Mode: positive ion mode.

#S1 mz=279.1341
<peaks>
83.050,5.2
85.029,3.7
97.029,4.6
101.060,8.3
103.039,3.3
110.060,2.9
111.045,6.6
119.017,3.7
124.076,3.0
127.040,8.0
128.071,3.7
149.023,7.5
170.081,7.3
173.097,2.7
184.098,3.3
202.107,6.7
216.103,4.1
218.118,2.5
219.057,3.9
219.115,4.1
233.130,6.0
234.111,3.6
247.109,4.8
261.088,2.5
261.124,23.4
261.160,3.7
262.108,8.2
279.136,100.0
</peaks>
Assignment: Tentative composition C14H19N2O4+. It comes off at 2.3 min.
Peak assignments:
- m/z 279.136 precursor
- m/z 262.108 C14H16NO4+
- m/z 261.124 C14H17N2O3+
- m/z 247.109 C13H15N2O3+
- m/z 233.130 C13H17N2O2+
- m/z 218.118 C13H16NO2+
- m/z 216.103 C13H14NO2+
- m/z 202.107 C9H16NO4+
- m/z 184.098 C9H14NO3+
- m/z 173.097 C12H13O+
- m/z 170.081 C8H12NO3+
- m/z 149.023 C8H5O3+
- m/z 128.071 C6H10NO2+
- m/z 127.040 C6H7O3+
- m/z 124.076 C7H10NO+
- m/z 111.045 C6H7O2+
- m/z 110.060 C6H8NO+
- m/z 103.039 C4H7O3+
- m/z 101.060 C5H9O2+
- m/z 97.029 C5H5O2+
- m/z 85.029 C4H5O2+
- m/z 83.050 C5H7O+

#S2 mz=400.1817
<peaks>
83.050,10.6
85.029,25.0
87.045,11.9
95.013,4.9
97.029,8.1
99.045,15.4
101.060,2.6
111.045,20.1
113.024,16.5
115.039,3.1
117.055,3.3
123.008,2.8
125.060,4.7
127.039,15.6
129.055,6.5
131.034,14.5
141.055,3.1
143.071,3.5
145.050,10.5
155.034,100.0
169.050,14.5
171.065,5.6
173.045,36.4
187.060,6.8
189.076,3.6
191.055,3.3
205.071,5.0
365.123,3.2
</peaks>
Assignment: Ion C15H30NO11+, likely [M+NH4]+ of C15H26O11; structure open. It comes off at 2.4 min.
Peak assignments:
- m/z 205.071 C8H13O6+
- m/z 187.060 C8H11O5+
- m/z 173.045 C7H9O5+
- m/z 171.065 C8H11O4+
- m/z 169.050 C8H9O4+
- m/z 155.034 C7H7O4+
- m/z 145.050 C6H9O4+
- m/z 131.034 C5H7O4+
- m/z 129.055 C6H9O3+
- m/z 127.039 C6H7O3+
- m/z 125.060 C7H9O2+
- m/z 113.024 C5H5O3+
- m/z 111.045 C6H7O2+
- m/z 99.045 C5H7O2+
- m/z 97.029 C5H5O2+
- m/z 95.013 C5H3O2+
- m/z 87.045 C4H7O2+
- m/z 85.029 C4H5O2+
- m/z 83.050 C5H7O+

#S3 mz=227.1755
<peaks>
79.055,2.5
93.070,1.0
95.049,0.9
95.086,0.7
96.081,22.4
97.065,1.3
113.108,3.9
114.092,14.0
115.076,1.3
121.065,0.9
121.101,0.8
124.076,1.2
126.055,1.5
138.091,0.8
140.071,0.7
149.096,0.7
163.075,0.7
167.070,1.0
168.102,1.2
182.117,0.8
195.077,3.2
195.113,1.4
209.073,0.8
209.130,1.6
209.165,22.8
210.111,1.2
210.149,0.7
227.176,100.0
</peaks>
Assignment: Composition C12H23N2O2+; not identified further. It comes off at 2.3 min.
Peak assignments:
- m/z 227.176 precursor
- m/z 209.165 C12H21N2O+
- m/z 168.102 C9H14NO2+
- m/z 126.055 C6H8NO2+
- m/z 124.076 C7H10NO+
- m/z 115.076 C6H11O2+
- m/z 114.092 C6H12NO+
- m/z 113.108 C6H13N2+
- m/z 97.065 C6H9O+
- m/z 96.081 C6H10N+
- m/z 93.070 C7H9+
- m/z 79.055 C6H7+

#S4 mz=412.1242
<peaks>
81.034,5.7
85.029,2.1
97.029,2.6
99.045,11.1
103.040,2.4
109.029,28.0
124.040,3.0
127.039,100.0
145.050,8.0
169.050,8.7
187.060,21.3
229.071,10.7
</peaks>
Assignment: Composition C18H22NO10+; not identified further. It comes off at 2.3 min.
Peak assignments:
- m/z 229.071 C10H13O6+
- m/z 187.060 C8H11O5+
- m/z 169.050 C8H9O4+
- m/z 145.050 C6H9O4+
- m/z 127.039 C6H7O3+
- m/z 109.029 C6H5O2+
- m/z 99.045 C5H7O2+
- m/z 81.034 C5H5O+

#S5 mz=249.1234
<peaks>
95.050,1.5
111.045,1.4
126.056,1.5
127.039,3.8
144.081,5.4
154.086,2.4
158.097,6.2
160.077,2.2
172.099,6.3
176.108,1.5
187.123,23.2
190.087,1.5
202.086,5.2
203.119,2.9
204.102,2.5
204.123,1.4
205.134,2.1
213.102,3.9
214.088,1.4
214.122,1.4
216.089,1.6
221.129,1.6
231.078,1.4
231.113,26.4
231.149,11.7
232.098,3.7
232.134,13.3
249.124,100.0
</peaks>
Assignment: Composition C13H17N2O3+; not identified further. It comes off at 1.8 min.
Peak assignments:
- m/z 249.124 precursor
- m/z 232.098 C13H14NO3+
- m/z 231.113 C13H15N2O2+
- m/z 221.129 C12H17N2O2+
- m/z 214.088 C13H12NO2+
- m/z 213.102 C13H13N2O+
- m/z 205.134 C12H17N2O+
- m/z 204.102 C12H14NO2+
- m/z 203.119 C12H15N2O+
- m/z 202.086 C12H12NO2+
- m/z 190.087 C11H12NO2+
- m/z 187.123 C12H15N2+
- m/z 176.108 C11H14NO+
- m/z 172.099 C11H12N2+•
- m/z 160.077 C10H10NO+
- m/z 158.097 C11H12N+
- m/z 154.086 C8H12NO2+
- m/z 144.081 C10H10N+
- m/z 127.039 C6H7O3+
- m/z 126.056 C6H8NO2+
- m/z 111.045 C6H7O2+
- m/z 95.050 C6H7O+

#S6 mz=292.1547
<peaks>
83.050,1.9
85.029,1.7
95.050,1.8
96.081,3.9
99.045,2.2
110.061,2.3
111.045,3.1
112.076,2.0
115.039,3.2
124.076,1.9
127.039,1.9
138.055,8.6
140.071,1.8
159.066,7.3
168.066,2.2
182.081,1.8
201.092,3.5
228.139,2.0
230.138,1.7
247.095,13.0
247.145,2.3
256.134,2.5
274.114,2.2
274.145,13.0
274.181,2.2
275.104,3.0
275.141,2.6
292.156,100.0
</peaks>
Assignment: Composition C16H22NO4+; not identified further. It comes off at 2.2 min.
Peak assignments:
- m/z 292.156 precursor
- m/z 274.145 C16H20NO3+
- m/z 256.134 C16H18NO2+
- m/z 228.139 C15H18NO+
- m/z 201.092 C13H13O2+
- m/z 182.081 C9H12NO3+
- m/z 168.066 C8H10NO3+
- m/z 159.066 C7H11O4+
- m/z 140.071 C7H10NO2+
- m/z 138.055 C7H8NO2+
- m/z 127.039 C6H7O3+
- m/z 124.076 C7H10NO+
- m/z 115.039 C5H7O3+
- m/z 112.076 C6H10NO+
- m/z 111.045 C6H7O2+
- m/z 110.061 C6H8NO+
- m/z 99.045 C5H7O2+
- m/z 96.081 C6H10N+
- m/z 95.050 C6H7O+
- m/z 85.029 C4H5O2+
- m/z 83.050 C5H7O+

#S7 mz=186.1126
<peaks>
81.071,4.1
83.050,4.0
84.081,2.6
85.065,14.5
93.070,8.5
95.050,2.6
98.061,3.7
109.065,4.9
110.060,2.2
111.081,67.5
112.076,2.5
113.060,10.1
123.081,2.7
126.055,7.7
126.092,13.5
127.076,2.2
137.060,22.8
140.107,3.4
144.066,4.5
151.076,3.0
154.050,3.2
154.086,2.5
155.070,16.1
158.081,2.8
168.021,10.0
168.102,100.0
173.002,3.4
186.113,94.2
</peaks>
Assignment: Composition C9H16NO3+; not identified further. It comes off at 2.4 min.
Peak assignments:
- m/z 186.113 precursor
- m/z 168.102 C9H14NO2+
- m/z 155.070 C8H11O3+
- m/z 144.066 C6H10NO3+
- m/z 137.060 C8H9O2+
- m/z 126.092 C7H12NO+
- m/z 126.055 C6H8NO2+
- m/z 113.060 C6H9O2+
- m/z 111.081 C7H11O+
- m/z 109.065 C7H9O+
- m/z 93.070 C7H9+
- m/z 85.065 C5H9O+
- m/z 81.071 C6H9+

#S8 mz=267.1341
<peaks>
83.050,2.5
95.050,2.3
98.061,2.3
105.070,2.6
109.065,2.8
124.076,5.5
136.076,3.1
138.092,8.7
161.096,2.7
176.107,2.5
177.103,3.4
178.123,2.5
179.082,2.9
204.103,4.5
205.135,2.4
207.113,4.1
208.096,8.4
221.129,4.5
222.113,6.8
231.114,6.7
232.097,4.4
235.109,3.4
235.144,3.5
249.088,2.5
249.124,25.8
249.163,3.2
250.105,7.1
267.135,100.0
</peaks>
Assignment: Composition C13H19N2O4+; not identified further. It comes off at 2.0 min.
Peak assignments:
- m/z 267.135 precursor
- m/z 249.124 C13H17N2O3+
- m/z 235.109 C12H15N2O3+
- m/z 232.097 C13H14NO3+
- m/z 231.114 C13H15N2O2+
- m/z 222.113 C12H16NO3+
- m/z 221.129 C12H17N2O2+
- m/z 207.113 C11H15N2O2+
- m/z 205.135 C12H17N2O+
- m/z 204.103 C12H14NO2+
- m/z 179.082 C9H11N2O2+
- m/z 178.123 C11H16NO+
- m/z 177.103 C10H13N2O+
- m/z 176.107 C11H14NO+
- m/z 161.096 C11H13O+
- m/z 138.092 C8H12NO+
- m/z 136.076 C8H10NO+
- m/z 124.076 C7H10NO+
- m/z 109.065 C7H9O+
- m/z 105.070 C8H9+
- m/z 98.061 C5H8NO+
- m/z 95.050 C6H7O+
- m/z 83.050 C5H7O+

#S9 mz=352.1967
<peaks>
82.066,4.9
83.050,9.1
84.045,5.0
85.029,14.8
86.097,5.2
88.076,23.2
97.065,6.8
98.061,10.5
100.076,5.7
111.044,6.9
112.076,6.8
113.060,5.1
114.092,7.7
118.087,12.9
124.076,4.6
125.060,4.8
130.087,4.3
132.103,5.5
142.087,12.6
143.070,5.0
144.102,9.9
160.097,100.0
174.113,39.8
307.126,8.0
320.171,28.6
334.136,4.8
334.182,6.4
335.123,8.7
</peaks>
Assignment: Ion C15H30NO8+, likely [M+H]+ of C15H29NO8; structure open. Class: Organooxygen compounds. It comes off at 2.4 min.
Peak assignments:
- m/z 320.171 C14H26NO7+
- m/z 174.113 C8H16NO3+
- m/z 160.097 C7H14NO3+
- m/z 144.102 C7H14NO2+
- m/z 143.070 C7H11O3+
- m/z 142.087 C7H12NO2+
- m/z 132.103 C6H14NO2+
- m/z 130.087 C6H12NO2+
- m/z 125.060 C7H9O2+
- m/z 124.076 C7H10NO+
- m/z 118.087 C5H12NO2+
- m/z 114.092 C6H12NO+
- m/z 113.060 C6H9O2+
- m/z 112.076 C6H10NO+
- m/z 111.044 C6H7O2+
- m/z 100.076 C5H10NO+
- m/z 98.061 C5H8NO+
- m/z 97.065 C6H9O+
- m/z 88.076 C4H10NO+
- m/z 86.097 C5H12N+
- m/z 85.029 C4H5O2+
- m/z 84.045 C4H6NO+
- m/z 83.050 C5H7O+
- m/z 82.066 C5H8N+

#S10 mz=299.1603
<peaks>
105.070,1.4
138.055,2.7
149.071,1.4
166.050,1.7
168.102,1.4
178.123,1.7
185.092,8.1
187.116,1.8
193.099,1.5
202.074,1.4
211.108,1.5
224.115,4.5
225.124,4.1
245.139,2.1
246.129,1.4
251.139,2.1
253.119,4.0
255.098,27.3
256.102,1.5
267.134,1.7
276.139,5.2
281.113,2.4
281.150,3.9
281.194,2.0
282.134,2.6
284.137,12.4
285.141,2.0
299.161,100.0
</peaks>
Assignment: Ion C14H23N2O5+, likely [M+H]+ of C14H22N2O5; structure open. It comes off at 2.1 min.
Peak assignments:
- m/z 299.161 precursor
- m/z 284.137 C13H20N2O5+•
- m/z 282.134 C14H20NO5+
- m/z 281.150 C14H21N2O4+
- m/z 255.098 C11H15N2O5+
- m/z 253.119 C12H17N2O4+
- m/z 251.139 C13H19N2O3+
- m/z 245.139 C12H21O5+
- m/z 225.124 C11H17N2O3+
- m/z 224.115 C11H16N2O3+•
- m/z 211.108 C10H15N2O3+
- m/z 185.092 C8H13N2O3+
- m/z 178.123 C11H16NO+
- m/z 168.102 C9H14NO2+
- m/z 166.050 C8H8NO3+
- m/z 149.071 C8H9N2O+
- m/z 138.055 C7H8NO2+
- m/z 105.070 C8H9+

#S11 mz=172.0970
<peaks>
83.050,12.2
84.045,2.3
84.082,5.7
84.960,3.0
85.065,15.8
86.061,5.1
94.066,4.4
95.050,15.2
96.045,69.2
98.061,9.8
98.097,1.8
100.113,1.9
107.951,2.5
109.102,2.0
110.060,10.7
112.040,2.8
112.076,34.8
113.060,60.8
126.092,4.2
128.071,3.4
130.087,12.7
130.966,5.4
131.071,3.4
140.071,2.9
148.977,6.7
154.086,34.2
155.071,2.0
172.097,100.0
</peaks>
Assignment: Composition C8H14NO3+; not identified further. It comes off at 2.0 min.
Peak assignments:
- m/z 172.097 precursor
- m/z 154.086 C8H12NO2+
- m/z 140.071 C7H10NO2+
- m/z 131.071 C6H11O3+
- m/z 130.087 C6H12NO2+
- m/z 128.071 C6H10NO2+
- m/z 126.092 C7H12NO+
- m/z 113.060 C6H9O2+
- m/z 112.076 C6H10NO+
- m/z 110.060 C6H8NO+
- m/z 98.061 C5H8NO+
- m/z 96.045 C5H6NO+
- m/z 95.050 C6H7O+
- m/z 94.066 C6H8N+
- m/z 86.061 C4H8NO+
- m/z 85.065 C5H9O+
- m/z 84.082 C5H10N+
- m/z 83.050 C5H7O+

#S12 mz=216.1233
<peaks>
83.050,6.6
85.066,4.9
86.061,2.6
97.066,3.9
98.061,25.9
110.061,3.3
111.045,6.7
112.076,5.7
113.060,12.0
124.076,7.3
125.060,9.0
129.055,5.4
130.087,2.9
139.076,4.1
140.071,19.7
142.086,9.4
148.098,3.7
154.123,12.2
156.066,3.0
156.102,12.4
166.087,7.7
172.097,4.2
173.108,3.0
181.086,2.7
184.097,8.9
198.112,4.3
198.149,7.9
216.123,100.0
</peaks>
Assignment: Composition C10H18NO4+; not identified further. It comes off at 2.2 min.
Peak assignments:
- m/z 216.123 precursor
- m/z 198.112 C10H16NO3+
- m/z 184.097 C9H14NO3+
- m/z 181.086 C10H13O3+
- m/z 172.097 C8H14NO3+
- m/z 166.087 C9H12NO2+
- m/z 156.102 C8H14NO2+
- m/z 156.066 C7H10NO3+
- m/z 154.123 C9H16NO+
- m/z 148.098 C6H14NO3+
- m/z 142.086 C7H12NO2+
- m/z 140.071 C7H10NO2+
- m/z 139.076 C8H11O2+
- m/z 130.087 C6H12NO2+
- m/z 129.055 C6H9O3+
- m/z 125.060 C7H9O2+
- m/z 124.076 C7H10NO+
- m/z 113.060 C6H9O2+
- m/z 112.076 C6H10NO+
- m/z 111.045 C6H7O2+
- m/z 110.061 C6H8NO+
- m/z 98.061 C5H8NO+
- m/z 97.066 C6H9O+
- m/z 86.061 C4H8NO+
- m/z 85.066 C5H9O+
- m/z 83.050 C5H7O+

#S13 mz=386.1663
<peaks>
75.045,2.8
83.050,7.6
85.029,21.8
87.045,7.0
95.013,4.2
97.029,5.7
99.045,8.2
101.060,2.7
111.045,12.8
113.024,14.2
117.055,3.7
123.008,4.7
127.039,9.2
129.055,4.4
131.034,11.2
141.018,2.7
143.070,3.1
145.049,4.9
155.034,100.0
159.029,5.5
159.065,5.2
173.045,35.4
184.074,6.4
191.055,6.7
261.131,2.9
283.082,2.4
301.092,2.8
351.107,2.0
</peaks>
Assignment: Ion C14H28NO11+, likely [M+NH4]+ of C14H24O11; structure open. Class: Organooxygen compounds. It comes off at 1.9 min.
Peak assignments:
- m/z 191.055 C7H11O6+
- m/z 173.045 C7H9O5+
- m/z 159.065 C7H11O4+
- m/z 159.029 C6H7O5+
- m/z 155.034 C7H7O4+
- m/z 145.049 C6H9O4+
- m/z 131.034 C5H7O4+
- m/z 129.055 C6H9O3+
- m/z 127.039 C6H7O3+
- m/z 113.024 C5H5O3+
- m/z 111.045 C6H7O2+
- m/z 99.045 C5H7O2+
- m/z 97.029 C5H5O2+
- m/z 95.013 C5H3O2+
- m/z 87.045 C4H7O2+
- m/z 85.029 C4H5O2+
- m/z 83.050 C5H7O+

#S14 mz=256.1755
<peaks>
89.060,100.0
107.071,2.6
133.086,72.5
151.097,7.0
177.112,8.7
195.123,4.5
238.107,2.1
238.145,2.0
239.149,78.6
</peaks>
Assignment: Best structure, with high confidence: pentaethylene glycol, OCCOCCOCCOCCOCCO (C10H22O6, [M+NH4]+). It comes off at 2.1 min.
Peak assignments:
- m/z 239.149 C10H23O6+
- m/z 195.123 C8H19O5+
- m/z 177.112 C8H17O4+
- m/z 151.097 C6H15O4+
- m/z 89.060 C4H9O2+
Possible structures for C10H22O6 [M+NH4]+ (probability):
- 0.91 pentaethylene glycol, OCCOCCOCCOCCOCCO
- 0.09 other

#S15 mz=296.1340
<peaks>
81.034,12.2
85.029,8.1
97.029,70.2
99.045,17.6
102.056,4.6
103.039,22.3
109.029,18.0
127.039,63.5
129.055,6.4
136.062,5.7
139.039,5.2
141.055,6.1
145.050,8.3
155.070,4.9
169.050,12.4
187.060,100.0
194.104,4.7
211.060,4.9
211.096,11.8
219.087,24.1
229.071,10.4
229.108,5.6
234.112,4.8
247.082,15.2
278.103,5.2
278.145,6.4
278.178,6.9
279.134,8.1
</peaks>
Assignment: Ion C11H22NO8+, likely [M+NH4]+ of C11H18O8; structure open. It comes off at 1.9 min.
Peak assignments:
- m/z 247.082 C10H15O7+
- m/z 229.071 C10H13O6+
- m/z 219.087 C9H15O6+
- m/z 211.060 C10H11O5+
- m/z 194.104 C7H16NO5+
- m/z 187.060 C8H11O5+
- m/z 169.050 C8H9O4+
- m/z 155.070 C8H11O3+
- m/z 145.050 C6H9O4+
- m/z 141.055 C7H9O3+
- m/z 139.039 C7H7O3+
- m/z 129.055 C6H9O3+
- m/z 127.039 C6H7O3+
- m/z 109.029 C6H5O2+
- m/z 103.039 C4H7O3+
- m/z 99.045 C5H7O2+
- m/z 97.029 C5H5O2+
- m/z 85.029 C4H5O2+
- m/z 81.034 C5H5O+

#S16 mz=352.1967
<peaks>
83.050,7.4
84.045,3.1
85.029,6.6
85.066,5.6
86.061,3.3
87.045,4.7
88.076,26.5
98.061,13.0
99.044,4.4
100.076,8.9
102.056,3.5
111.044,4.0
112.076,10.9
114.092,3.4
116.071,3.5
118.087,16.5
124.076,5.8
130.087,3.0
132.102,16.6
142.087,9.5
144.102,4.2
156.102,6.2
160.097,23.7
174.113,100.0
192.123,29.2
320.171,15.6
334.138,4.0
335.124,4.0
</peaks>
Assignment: Ion C15H30NO8+, likely [M+H]+ of C15H29NO8; structure open. Class: Organooxygen compounds. It comes off at 1.9 min.
Peak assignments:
- m/z 320.171 C14H26NO7+
- m/z 192.123 C8H18NO4+
- m/z 174.113 C8H16NO3+
- m/z 160.097 C7H14NO3+
- m/z 156.102 C8H14NO2+
- m/z 144.102 C7H14NO2+
- m/z 142.087 C7H12NO2+
- m/z 132.102 C6H14NO2+
- m/z 124.076 C7H10NO+
- m/z 118.087 C5H12NO2+
- m/z 112.076 C6H10NO+
- m/z 100.076 C5H10NO+
- m/z 99.044 C5H7O2+
- m/z 98.061 C5H8NO+
- m/z 88.076 C4H10NO+
- m/z 87.045 C4H7O2+
- m/z 85.066 C5H9O+
- m/z 85.029 C4H5O2+
- m/z 83.050 C5H7O+

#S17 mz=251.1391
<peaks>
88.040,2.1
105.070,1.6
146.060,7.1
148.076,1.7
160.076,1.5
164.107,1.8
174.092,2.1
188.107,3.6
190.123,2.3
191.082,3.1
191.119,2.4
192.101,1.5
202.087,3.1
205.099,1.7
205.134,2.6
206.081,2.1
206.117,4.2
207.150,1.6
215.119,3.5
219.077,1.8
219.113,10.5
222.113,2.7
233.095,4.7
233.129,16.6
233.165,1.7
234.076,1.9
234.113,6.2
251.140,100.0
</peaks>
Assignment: Composition C13H19N2O3+; not identified further. It comes off at 1.9 min.
Peak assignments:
- m/z 251.140 precursor
- m/z 234.113 C13H16NO3+
- m/z 233.129 C13H17N2O2+
- m/z 222.113 C12H16NO3+
- m/z 219.113 C12H15N2O2+
- m/z 215.119 C13H15N2O+
- m/z 207.150 C12H19N2O+
- m/z 206.081 C11H12NO3+
- m/z 205.134 C12H17N2O+
- m/z 202.087 C12H12NO2+
- m/z 191.119 C11H15N2O+
- m/z 191.082 C10H11N2O2+
- m/z 190.123 C12H16NO+
- m/z 188.107 C12H14NO+
- m/z 174.092 C11H12NO+
- m/z 164.107 C10H14NO+
- m/z 160.076 C10H10NO+
- m/z 148.076 C9H10NO+
- m/z 146.060 C9H8NO+
- m/z 105.070 C8H9+
- m/z 88.040 C3H6NO2+

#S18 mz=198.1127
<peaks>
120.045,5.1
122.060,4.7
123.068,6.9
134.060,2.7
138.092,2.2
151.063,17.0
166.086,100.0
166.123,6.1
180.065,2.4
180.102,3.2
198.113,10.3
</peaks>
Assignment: Composition C10H16NO3+; not identified further. It comes off at 2.1 min.
Peak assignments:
- m/z 198.113 precursor
- m/z 166.086 C9H12NO2+
- m/z 151.063 C8H9NO2+•
- m/z 122.060 C7H8NO+
- m/z 120.045 C7H6NO+

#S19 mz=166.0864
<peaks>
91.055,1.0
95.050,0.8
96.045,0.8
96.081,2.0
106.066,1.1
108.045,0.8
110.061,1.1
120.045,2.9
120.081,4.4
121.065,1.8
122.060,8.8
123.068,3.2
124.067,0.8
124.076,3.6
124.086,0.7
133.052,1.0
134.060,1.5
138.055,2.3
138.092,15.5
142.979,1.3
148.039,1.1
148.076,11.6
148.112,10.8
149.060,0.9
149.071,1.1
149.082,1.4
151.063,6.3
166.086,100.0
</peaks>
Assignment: Composition C9H12NO2+; not identified further. May be an in-source fragment of S18. It comes off at 2.1 min.
Peak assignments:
- m/z 166.086 precursor
- m/z 151.063 C8H9NO2+•
- m/z 149.060 C9H9O2+
- m/z 148.076 C9H10NO+
- m/z 138.092 C8H12NO+
- m/z 138.055 C7H8NO2+
- m/z 134.060 C8H8NO+
- m/z 124.076 C7H10NO+
- m/z 123.068 C7H9NO+•
- m/z 122.060 C7H8NO+
- m/z 121.065 C8H9O+
- m/z 120.081 C8H10N+
- m/z 120.045 C7H6NO+
- m/z 110.061 C6H8NO+
- m/z 108.045 C6H6NO+
- m/z 106.066 C7H8N+
- m/z 96.081 C6H10N+
- m/z 96.045 C5H6NO+
- m/z 95.050 C6H7O+
- m/z 91.055 C7H7+

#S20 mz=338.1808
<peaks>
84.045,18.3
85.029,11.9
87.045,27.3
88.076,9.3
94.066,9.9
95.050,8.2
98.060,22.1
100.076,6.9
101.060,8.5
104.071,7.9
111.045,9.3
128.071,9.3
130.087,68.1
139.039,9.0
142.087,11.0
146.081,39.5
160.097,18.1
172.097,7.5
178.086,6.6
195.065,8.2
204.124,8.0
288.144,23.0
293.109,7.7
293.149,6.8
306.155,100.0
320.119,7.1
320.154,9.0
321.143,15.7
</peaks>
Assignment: Ion C14H28NO8+, likely [M+H]+ of C14H27NO8; structure open. It comes off at 2.0 min.
Peak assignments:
- m/z 306.155 C13H24NO7+
- m/z 288.144 C13H22NO6+
- m/z 204.124 C9H18NO4+
- m/z 178.086 C10H12NO2+
- m/z 172.097 C8H14NO3+
- m/z 160.097 C7H14NO3+
- m/z 146.081 C6H12NO3+
- m/z 142.087 C7H12NO2+
- m/z 139.039 C7H7O3+
- m/z 130.087 C6H12NO2+
- m/z 128.071 C6H10NO2+
- m/z 111.045 C6H7O2+
- m/z 104.071 C4H10NO2+
- m/z 101.060 C5H9O2+
- m/z 100.076 C5H10NO+
- m/z 98.060 C5H8NO+
- m/z 95.050 C6H7O+
- m/z 94.066 C6H8N+
- m/z 88.076 C4H10NO+
- m/z 87.045 C4H7O2+
- m/z 85.029 C4H5O2+
- m/z 84.045 C4H6NO+

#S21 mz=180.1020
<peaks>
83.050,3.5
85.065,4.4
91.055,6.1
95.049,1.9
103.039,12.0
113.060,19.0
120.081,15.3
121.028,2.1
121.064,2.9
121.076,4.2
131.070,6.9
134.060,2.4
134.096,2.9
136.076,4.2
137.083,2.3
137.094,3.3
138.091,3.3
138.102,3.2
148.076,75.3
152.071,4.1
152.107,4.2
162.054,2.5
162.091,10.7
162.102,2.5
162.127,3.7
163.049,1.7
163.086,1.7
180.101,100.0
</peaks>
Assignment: Ion C10H14NO2+, likely [M+H]+ of C10H13NO2; structure open. It comes off at 1.8 min.
Peak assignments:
- m/z 180.101 precursor
- m/z 162.091 C10H12NO+
- m/z 152.107 C9H14NO+
- m/z 152.071 C8H10NO2+
- m/z 148.076 C9H10NO+
- m/z 136.076 C8H10NO+
- m/z 120.081 C8H10N+
- m/z 113.060 C6H9O2+
- m/z 91.055 C7H7+
- m/z 85.065 C5H9O+
- m/z 83.050 C5H7O+
Possible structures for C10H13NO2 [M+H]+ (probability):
- 0.19 Methyl 2-(dimethylamino)benzoate, COC(=O)c1ccccc1N(C)C
- 0.81 other

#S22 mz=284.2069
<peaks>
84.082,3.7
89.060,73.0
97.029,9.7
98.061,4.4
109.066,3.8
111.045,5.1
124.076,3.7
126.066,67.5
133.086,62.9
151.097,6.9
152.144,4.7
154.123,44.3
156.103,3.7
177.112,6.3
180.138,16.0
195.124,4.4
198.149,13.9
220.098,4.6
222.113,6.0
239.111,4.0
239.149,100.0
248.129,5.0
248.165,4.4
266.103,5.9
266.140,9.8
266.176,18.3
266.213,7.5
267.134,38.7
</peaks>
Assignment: Composition C12H30NO6+; not identified further. Class: Organooxygen compounds. It comes off at 2.3 min.
Peak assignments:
- m/z 239.149 C10H23O6+
- m/z 198.149 C11H20NO2+
- m/z 195.124 C8H19O5+
- m/z 180.138 C11H18NO+
- m/z 154.123 C9H16NO+
- m/z 152.144 C10H18N+
- m/z 151.097 C6H15O4+
- m/z 111.045 C6H7O2+
- m/z 97.029 C5H5O2+
- m/z 89.060 C4H9O2+

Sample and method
Source given for the study: environmental samples
Mass spectrometer: Q Exactive
This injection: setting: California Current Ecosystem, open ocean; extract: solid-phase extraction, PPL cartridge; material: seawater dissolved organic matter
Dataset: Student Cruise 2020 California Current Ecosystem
Tags: DOM, Ocean, CCE
